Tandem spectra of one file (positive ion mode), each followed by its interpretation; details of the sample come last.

{"spectrumId": 1, "parentMz": 421.1495, "z": "1+", "mz_values": [226.081,225.076,197.081,196.073,195.066,193.050,183.066,179.071,178.063,167.071,165.055,161.060,153.055,151.075,151.039,137.060,109.102,95.086], "intensity_values": [38,1000,44,22,21,16,33,442,44,40,107,14,15,24,152,78,14,14], "label": ["","C11H13O5+","C10H13O4+","","","","","C10H11O3+","","","C9H9O3+","","","","C8H7O3+","C8H9O2+","",""]}
-> Ion formula C21H25O9+; adduct and structure open. It comes off at 699 s.

{"spectrumId": 2, "parentMz": 451.1600, "z": "1+", "mz_values": [226.082,225.076,209.081,208.073,207.065,197.081,193.050,183.066,181.050,180.078,179.070,167.071,165.055,155.071,153.055,151.076,137.060,123.044], "intensity_values": [62,1000,17,125,50,61,37,34,151,27,436,27,123,40,24,29,97,14], "label": ["","C11H13O5+","","C11H12O4+•","C11H11O4+","C10H13O4+","","","C9H9O4+","","C10H11O3+","","C9H9O3+","","","","C8H9O2+",""]}
-> Ion formula C22H27O10+; adduct and structure open. It comes off at 695 s.

{"spectrumId": 3, "parentMz": 291.1373, "z": "1+", "mz_values": [245.129,229.236,228.232,197.129,177.055,174.055,160.043,146.060,135.081,132.102,116.071,109.065,104.053,86.097,81.071,72.082,61.012,56.050], "intensity_values": [113,30,88,28,31,70,27,143,28,421,41,39,440,1000,46,162,48,81], "label": ["","","","","","","","C9H8NO+","","C6H14NO2+","C5H10NO2+","","C4H10NS+","C5H12N+","C6H9+","C4H10N+","C2H5S+","C3H6N+"]}
-> Ion C12H23N2O4S+, likely [M+H]+ of C12H22N2O4S; structure open. Class: Carboxylic acids and derivatives. It comes off at 666 s.

{"spectrumId": 4, "parentMz": 205.1798, "z": "1+", "mz_values": [188.071,170.060,160.076,159.117,151.148,149.024,146.060,145.065,130.065,118.066,109.102,95.086,87.045,83.086,81.071,71.050,69.071,67.055], "intensity_values": [360,62,343,43,80,35,173,85,146,150,292,1000,97,84,337,53,100,171], "label": ["","","","","C11H19+","","","","","","C8H13+","C7H11+","C4H7O2+","C6H11+","C6H9+","C4H7O+","C5H9+","C5H7+"]}
-> Ion C11H25O3+, likely [M+H]+ of C11H24O3; structure open. Class: Fatty Acyls. It comes off at 670 s.

{"spectrumId": 5, "parentMz": 407.1702, "z": "1+", "mz_values": [353.139,235.097,217.086,213.160,209.081,205.086,193.086,191.071,189.091,185.060,176.079,175.076,169.134,167.071,161.060,133.065,105.070,86.097], "intensity_values": [33,227,82,58,203,40,655,88,26,24,24,1000,34,293,79,38,25,35], "label": ["","C13H15O4+","C13H13O3+","","C11H13O4+","C12H13O3+","C11H13O3+","C11H11O3+","","","","C11H11O2+","","C9H11O3+","C10H9O2+","","",""]}
-> Ion C21H27O8+, likely [M+H]+ of C21H26O8; structure open. It comes off at 674 s.

{"spectrumId": 6, "parentMz": 683.4484, "z": "1+", "mz_values": [324.218,306.207,278.212,260.201,211.145,201.124,193.123,183.150,175.112,151.112,147.117,133.101,132.102,131.086,105.070,91.055,86.097,70.066], "intensity_values": [618,417,373,297,254,119,584,268,474,368,311,752,1000,169,100,89,678,165], "label": ["C18H30NO4+","C18H28NO3+","C17H28NO2+","C17H26NO+","C11H19N2O2+","C9H17N2O3+","C12H17O2+","C10H19N2O+","C12H15O+","C10H15O+","C11H15+","C10H13+","C6H14NO2+","C10H11+","C8H9+","C7H7+","C5H12N+","C4H8N+"]}
-> Ion formula C36H63N2O10+; adduct and structure open. It comes off at 668 s.

{"spectrumId": 7, "parentMz": 414.2850, "z": "1+", "mz_values": [414.286,337.202,235.170,217.159,199.149,189.164,181.050,144.102,137.096,133.102,121.102,119.086,116.071,107.086,93.070,86.097,85.029,60.082], "intensity_values": [837,110,710,255,195,234,107,129,180,166,224,133,119,123,108,238,1000,379], "label": ["C22H40NO6+ precursor","C19H29O5+","C15H23O2+","C15H21O+","C15H19+","C14H21+","C9H9O4+","C7H14NO2+","C9H13O+","C10H13+","C9H13+","C9H11+","C5H10NO2+","C8H11+","C7H9+","C5H12N+","C4H5O2+","C3H10N+"]}
-> acylcarnitine; CAR 15:2;O2; C22H39NO6; [M+H]+. It comes off at 673 s.

{"spectrumId": 8, "parentMz": 404.3001, "z": "1+", "mz_values": [404.302,225.185,207.175,203.071,197.190,189.164,179.180,144.102,133.101,123.117,109.102,97.102,95.086,85.029,83.086,81.071,67.055,60.082], "intensity_values": [1000,162,328,87,352,395,207,109,117,277,353,199,387,833,146,271,99,350], "label": ["C21H42NO6+ precursor","C14H25O2+","C14H23O+","","C13H25O+","C14H21+","C13H23+","C7H14NO2+","C10H13+","C9H15+","C8H13+","C7H13+","C7H11+","C4H5O2+","C6H11+","C6H9+","C5H7+","C3H10N+"]}
-> Level 3: CAR 14:0;O2 | C21H41NO6 | [M+H]+. It comes off at 661 s.

{"spectrumId": 9, "parentMz": 240.0865, "z": "1+", "mz_values": [223.061,222.076,195.085,194.118,194.081,178.087,151.095,150.092,132.081,126.055,124.040,122.097,111.044,106.066,86.097,84.081,83.050,80.050], "intensity_values": [12,14,27,182,1000,154,18,833,29,23,15,39,18,74,57,38,17,16], "label": ["","","","","C10H12NO3+","C10H12NO2+","","C9H12NO+","","","","","","C7H8N+","","","",""]}
-> Ion C11H14NO5+, likely [M+H]+ of C11H13NO5; structure open. It comes off at 680 s.

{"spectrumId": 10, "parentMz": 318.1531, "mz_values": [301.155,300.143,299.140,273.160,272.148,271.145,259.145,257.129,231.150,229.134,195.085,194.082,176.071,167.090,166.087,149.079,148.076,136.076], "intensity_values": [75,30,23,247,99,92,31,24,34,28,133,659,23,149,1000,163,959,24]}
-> Unassigned. It comes off at 684 s.

{"spectrumId": 11, "parentMz": 386.2901, "z": "1+", "mz_values": [386.291,286.189,207.175,189.164,146.060,133.101,123.117,121.102,119.086,118.066,109.102,107.086,95.086,93.071,85.029,81.071,69.071,60.082], "intensity_values": [389,58,79,178,630,88,89,63,73,173,138,65,113,59,1000,108,74,175], "label": ["C21H40NO5+ precursor","","C14H23O+","C14H21+","C9H8NO+","C10H13+","C9H15+","C9H13+","C9H11+","C8H8N+","C8H13+","C8H11+","C7H11+","C7H9+","C4H5O2+","C6H9+","C5H9+","C3H10N+"]}
-> Level 3: CAR 14:1;O | C21H39NO5 | [M+H]+. It comes off at 694 s.

{"spectrumId": 12, "parentMz": 317.1527, "z": "1+", "mz_values": [299.201,271.206,259.170,253.196,243.211,213.164,202.090,174.095,133.102,126.092,116.071,111.081,104.053,95.086,85.029,81.071,70.066,56.050], "intensity_values": [157,269,102,157,36,59,43,166,40,41,1000,37,400,45,65,36,176,36], "label": ["","","","","","","C9H16NO2S+","C8H16NOS+","C10H13+","C7H12NO+","C5H10NO2+","","C4H10NS+","C7H11+","C4H5O2+","","C4H8N+",""]}
-> Ion C14H25N2O4S+, likely [M+H]+ of C14H24N2O4S; structure open. Class: Carboxylic acids and derivatives. It comes off at 672 s.

{"spectrumId": 13, "parentMz": 539.1763, "z": "1+", "mz_values": [449.124,437.124,419.113,407.114,383.113,377.103,365.103,353.102,343.082,331.082,313.071,301.071,289.071,277.071,271.061,259.061,247.060,107.050], "intensity_values": [118,122,271,177,225,170,113,214,107,134,165,175,140,126,160,107,134,1000], "label": ["C25H21O8+","C24H21O8+","C24H19O7+","C23H19O7+","","C22H17O6+","","","C18H15O7+","C17H15O7+","C17H13O6+","C16H13O6+","C15H13O6+","C14H13O6+","C15H11O5+","C14H11O5+","C13H11O5+","C7H7O+"]}
-> Ion C25H31O13+, likely [M+H]+ of C25H30O13; structure open. It comes off at 665 s.

{"spectrumId": 14, "parentMz": 178.0861, "z": "1+", "mz_values": [178.087,161.097,160.040,150.092,146.032,145.029,137.096,137.060,133.102,133.065,132.081,132.045,122.097,108.045,106.066,83.050,80.050,59.050], "intensity_values": [843,38,36,1000,102,35,32,56,29,25,70,94,94,40,213,36,46,35], "label": ["C10H12NO2+ precursor","","","C9H12NO+","","","","C8H9O2+","","","C9H10N+","C8H6NO+","C8H12N+","","C7H8N+","","C5H6N+",""]}
-> Ion formula C10H12NO2+; adduct and structure open. It comes off at 681 s.

{"spectrumId": 15, "parentMz": 312.2169, "z": "1+", "mz_values": [312.217,294.135,276.125,253.144,248.128,234.113,169.123,166.087,151.112,144.102,138.092,137.046,124.076,123.117,85.029,84.082,81.071,60.082], "intensity_values": [334,103,70,507,42,82,297,148,253,30,53,116,323,65,1000,53,74,53], "label": ["C17H30NO4+ precursor","","","C14H21O4+","","","C10H17O2+","C9H12NO2+","C10H15O+","","C8H12NO+","","C7H10NO+","C9H15+","C4H5O2+","C5H10N+","C6H9+","C3H10N+"]}
-> [M+H]+ of CAR 10:2, C17H29NO4 (rule-based lipid annotation). It comes off at 666 s.

{"spectrumId": 16, "parentMz": 377.2797, "z": "1+", "mz_values": [359.270,342.243,271.170,253.159,243.175,225.164,201.092,147.081,121.102,109.102,107.086,95.086,95.050,93.071,81.071,79.055,72.082,70.066], "intensity_values": [657,749,278,227,300,195,189,160,394,291,248,258,207,228,247,165,1000,194], "label": ["C22H35N2O2+","C22H32NO2+","","","C17H23O+","","C13H13O2+","C10H11O+","C9H13+","C8H13+","C8H11+","C7H11+","C6H7O+","C7H9+","C6H9+","C6H7+","C4H10N+","C4H8N+"]}
-> Ion C22H37N2O3+, likely [M+H]+ of C22H36N2O3; structure open. It comes off at 660 s.

{"spectrumId": 17, "parentMz": 209.0445, "z": "1+", "mz_values": [191.107,191.034,177.055,163.112,153.091,149.096,149.060,145.101,135.117,135.044,133.101,121.102,121.065,107.086,106.042,95.050,93.070,91.055], "intensity_values": [113,1000,76,170,52,76,209,75,49,96,52,71,139,101,72,48,68,61], "label": ["","C10H7O4+","","","","","","","","C8H7O2+","","","C8H9O+","","","C6H7O+","C7H9+","C7H7+"]}
-> Ion formula C10H9O5+; adduct and structure open. It comes off at 682 s.

{"spectrumId": 18, "parentMz": 359.1491, "z": "1+", "mz_values": [299.128,235.097,217.086,209.081,205.086,202.144,191.071,175.076,163.076,155.143,137.133,137.060,131.049,109.102,95.086,86.097,85.029,81.071], "intensity_values": [100,236,94,110,207,104,204,1000,380,96,134,527,90,59,175,75,158,186], "label": ["C18H19O4+","C13H15O4+","C13H13O3+","C11H13O4+","C12H13O3+","","C11H11O3+","C11H11O2+","C10H11O2+","","C10H17+","C8H9O2+","C9H7O+","C8H13+","C7H11+","","C4H5O2+","C6H9+"]}
-> Ion formula C20H23O6+; adduct and structure open. It comes off at 685 s.

{"spectrumId": 19, "parentMz": 355.1178, "z": "1+", "mz_values": [355.119,337.108,327.123,309.106,295.097,285.113,219.065,203.071,191.071,181.050,180.102,146.060,137.060,120.081,109.102,107.086,95.086,81.071], "intensity_values": [96,97,345,36,25,26,1000,32,62,45,48,89,872,28,36,26,29,30], "label": ["C20H19O6+ precursor","C20H17O5+","C19H19O5+","","","","C12H11O4+","","C11H11O3+","C9H9O4+","","","C8H9O2+","","","","",""]}
-> Ion formula C20H19O6+; adduct and structure open. It comes off at 690 s.

{"spectrumId": 20, "parentMz": 327.2164, "z": "1+", "mz_values": [291.196,273.185,163.076,137.060,131.086,125.097,123.081,121.102,119.086,109.102,109.065,107.086,99.081,98.985,97.065,95.086,93.070,81.071], "intensity_values": [768,598,510,831,481,469,652,549,508,465,571,550,885,686,832,841,759,1000], "label": ["","","","","C10H11+","C8H13O+","C8H11O+","C9H13+","C9H11+","C8H13+","C7H9O+","C8H11+","","","C6H9O+","C7H11+","C7H9+","C6H9+"]}
-> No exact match. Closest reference: FA 18:3;O2 ([M+H-H2O]+ 293.2111), shifted by +34.0055 (+H2O2). Ion formula C18H31O5+. Treat the relationship as a lead only. It comes off at 685 s.

{"spectrumId": 21, "parentMz": 495.1137, "z": "1+", "mz_values": [198.088,188.092,185.077,184.074,181.050,171.065,105.034,104.108,86.097], "intensity_values": [11,10,29,290,1000,11,116,61,46], "label": ["","","","C9H12O4+•","C9H9O4+","","C7H5O+","",""]}
-> Ion formula C22H23O13+; adduct and structure open. It comes off at 673 s.

{"spectrumId": 22, "parentMz": 284.1241, "z": "1+", "mz_values": [284.125,266.174,266.114,238.119,222.124,220.108,203.144,197.093,179.082,165.055,151.087,125.097,121.029,116.071,107.086,97.065,89.060,70.066], "intensity_values": [1000,52,203,852,214,69,72,236,897,55,145,134,906,83,50,67,77,66], "label": ["C12H18N3O5+ precursor","","C12H16N3O4+","C11H16N3O3+","C11H16N3O2+","C11H14N3O2+","","C9H13N2O3+","C9H11N2O2+","C9H9O3+","C8H11N2O+","C8H13O+","C7H5O2+","C5H10NO2+","C8H11+","C6H9O+","C4H9O2+","C4H8N+"]}
-> Ion C12H18N3O5+, likely [M+H]+ of C12H17N3O5; structure open. It comes off at 670 s.

{"spectrumId": 23, "parentMz": 340.2480, "z": "1+", "mz_values": [340.249,281.175,237.041,179.143,161.133,157.050,144.102,137.133,135.117,123.081,119.086,109.102,109.065,95.086,85.029,81.071,67.055,60.082], "intensity_values": [209,39,66,56,68,50,36,52,37,33,36,41,46,111,1000,99,33,109], "label": ["C19H34NO4+ precursor","","","C12H19O+","C12H17+","C7H9O4+","","C10H17+","","","","C8H13+","C7H9O+","C7H11+","C4H5O2+","C6H9+","","C3H10N+"]}
-> [M+H]+ of CAR 12:2, C19H33NO4 (rule-based lipid annotation). It comes off at 693 s.

{"spectrumId": 24, "parentMz": 457.1118, "z": "1+", "mz_values": [439.102,421.092,414.107,396.096,377.146,359.135,341.125,323.114,268.126,267.121,243.088,180.102,117.055,99.045,98.985,81.034,71.050,69.034], "intensity_values": [699,233,147,291,137,1000,279,70,94,68,830,65,270,244,104,268,73,71], "label": ["C17H20N4O8P+","C17H18N4O7P+","C16H21N3O8P+","C16H19N3O7P+","C17H21N4O6+","C17H19N4O5+","","","","","","","C5H9O3+","C5H7O2+","H4O4P+","C5H5O+","C4H7O+","C4H5O+"]}
-> Neutral formula C17H21N4O9P ([M+H]+); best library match flavin mononucleotide, SMILES Cc1cc2nc3c(=O)[nH]c(=O)nc-3n(CC(O)C(O)C(O)COP(=O)(O)O)c2cc1C. It comes off at 676 s.

{"spectrumId": 25, "parentMz": 426.2848, "z": "1+", "mz_values": [426.286,247.170,229.159,211.149,163.112,149.096,145.101,144.102,135.081,131.086,121.102,111.081,107.086,99.081,95.086,85.029,81.071,60.082], "intensity_values": [641,189,130,145,65,378,115,118,203,115,111,80,117,96,66,1000,77,326], "label": ["C23H40NO6+ precursor","C16H23O2+","C16H21O+","C16H19+","C11H15O+","C10H13O+","C11H13+","C7H14NO2+","C9H11O+","C10H11+","C9H13+","C7H11O+","C8H11+","C6H11O+","C7H11+","C4H5O2+","C6H9+","C3H10N+"]}
-> CAR 16:3;O2, C23H39NO6, [M+H]+; acylcarnitine by its class-specific fragments. It comes off at 675 s.

{"spectrumId": 26, "parentMz": 247.1539, "z": "1+", "mz_values": [229.144,217.123,193.123,183.138,175.112,165.128,147.117,137.133,123.117,121.102,119.086,109.102,107.086,105.070,95.086,93.070,83.086,81.071], "intensity_values": [44,63,297,89,93,938,1000,114,852,168,62,52,186,202,117,63,57,172], "label": ["C12H21O4+","","C12H17O2+","C11H19O2+","C12H15O+","C11H17O+","C11H15+","C10H17+","C9H15+","C9H13+","C9H11+","C8H13+","C8H11+","C8H9+","C7H11+","C7H9+","C6H11+","C6H9+"]}
-> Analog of FA 12:2;O2; mass difference +18.0106, +H2O. That gives C12H23O5+. Reads as water added: a hydrated form, or a less dehydrated ion of the same compound. The formula is firmer than the structure. It comes off at 693 s.

{"spectrumId": 27, "parentMz": 267.1204, "z": "1+", "mz_values": [267.121,249.149,231.138,222.124,193.135,179.082,149.060,127.112,125.096,123.044,109.102,107.086,107.050,105.070,95.086,83.086,81.071,67.055], "intensity_values": [450,72,146,99,112,71,160,138,500,100,1000,76,195,87,70,70,79,194], "label": ["C12H20NaO5+ precursor","","","","","","C9H9O2+","C8H15O+","C8H13O+","C7H7O2+","C8H13+","C8H11+","C7H7O+","C8H9+","C7H11+","C6H11+","C6H9+","C5H7+"]}
-> Ion formula C12H20NaO5+; adduct and structure open. This ion alone may not settle the call. It comes off at 704 s.

{"spectrumId": 28, "parentMz": 408.1653, "z": "1+", "mz_values": [373.129,355.118,345.134,337.107,328.127,327.123,309.113,295.097,285.113,253.086,219.065,203.071,196.134,191.071,168.139,137.060,116.071,70.066], "intensity_values": [58,555,115,233,25,1000,58,31,158,24,517,48,21,73,32,604,36,56], "label": ["C20H21O7+","C20H19O6+","C19H21O6+","C20H17O5+","","C19H19O5+","C19H17O4+","","C17H17O4+","","C12H11O4+","C12H11O3+","","C11H11O3+","","C8H9O2+","",""]}
-> Ion C20H26NO8+, likely [M+NH4]+ of C20H22O8; structure open. It comes off at 689 s.

{"spectrumId": 29, "parentMz": 489.2698, "z": "1+", "mz_values": [227.128,209.117,191.107,185.118,181.122,169.086,167.107,163.112,151.076,145.101,135.117,121.101,113.060,107.086,105.070,99.045,97.065,95.086], "intensity_values": [368,143,127,71,261,1000,115,215,20,33,30,34,30,155,34,34,21,20], "label": ["C12H19O4+","C12H17O3+","C12H15O2+","C10H17O3+","C11H17O2+","C9H13O3+","C10H15O2+","C11H15O+","","","","","","C8H11+","","","",""]}
-> Ion formula C24H41O10+; adduct and structure open. It comes off at 677 s.

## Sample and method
Species: Mus musculus
Mass spectrometer: Q-Exactive
Study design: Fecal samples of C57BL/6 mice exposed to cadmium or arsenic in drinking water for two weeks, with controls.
Material: feces
Medium: drinking water
Time: 2 weeks exposure
Strain: C57BL/6
Method: nanoLC Q-Exactive positive DDA
Study: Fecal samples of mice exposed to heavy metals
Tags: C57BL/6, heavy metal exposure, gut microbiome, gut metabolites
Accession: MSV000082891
